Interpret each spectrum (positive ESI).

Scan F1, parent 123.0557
  {"mz": 78.0325, "i": 23} "C5H4N+ (CH3NO lost)"
  {"mz": 80.0490, "i": 45} "C5H6N+ (HNCO lost)"
  {"mz": 96.0421, "i": 24}
  {"mz": 106.0273, "i": 5} "C6H4NO+ (NH3 lost)"
  {"mz": 123.0564, "i": 100} "C6H7N2O+ precursor"
ID: Best structure, with high confidence: Nicotinamide, NC(=O)c1cccnc1 (C6H6N2O, [M+H]+). Estimated probability 0.90. It comes off at 232 s.
Chance of each structure for C6H6N2O [M+H]+: Nicotinamide, NC(=O)c1cccnc1 (90%) | not listed (10%)

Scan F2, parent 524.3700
  {"mz": 79.0549, "i": 15} "C6H7+"
  {"mz": 81.0700, "i": 19} "C6H9+"
  {"mz": 83.0847, "i": 6} "C6H11+"
  {"mz": 86.0961, "i": 94} "C5H12N+"
  {"mz": 87.1017, "i": 6}
  {"mz": 91.0562, "i": 6}
  {"mz": 104.1053, "i": 46} "C5H14NO+"
  {"mz": 105.0719, "i": 8}
  {"mz": 112.0199, "i": 6}
  {"mz": 117.0741, "i": 6}
  {"mz": 119.0889, "i": 7}
  {"mz": 124.9990, "i": 58}
  {"mz": 126.0038, "i": 7}
  {"mz": 133.1068, "i": 5}
  {"mz": 159.0686, "i": 5}
  {"mz": 184.0743, "i": 100}
  {"mz": 185.0778, "i": 19}
  {"mz": 197.1369, "i": 6}
  {"mz": 209.0517, "i": 5}
  {"mz": 341.3055, "i": 8} "C21H41O3+"
  {"mz": 378.8352, "i": 6}
  {"mz": 524.3650, "i": 32}
ID: The ion is C26H55NO7P+. Estimated probability 1.00. It comes off at 232 s.

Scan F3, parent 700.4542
  {"mz": 86.0965, "i": 44} "C5H12N+"
  {"mz": 125.0004, "i": 25}
  {"mz": 146.9821, "i": 4} "C2H5NaO4P+"
  {"mz": 184.0741, "i": 100}
  {"mz": 185.0793, "i": 7}
ID: The ion is C35H68NNaO9P+. This ion alone may not settle the call. Estimated probability 0.94. It comes off at 234 s.

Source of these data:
Species: Mus musculus
Mass spectrometer: maXis
Material: heart tissue
Health: chronic Trypanosoma cruzi infection (Chagas disease)
Project: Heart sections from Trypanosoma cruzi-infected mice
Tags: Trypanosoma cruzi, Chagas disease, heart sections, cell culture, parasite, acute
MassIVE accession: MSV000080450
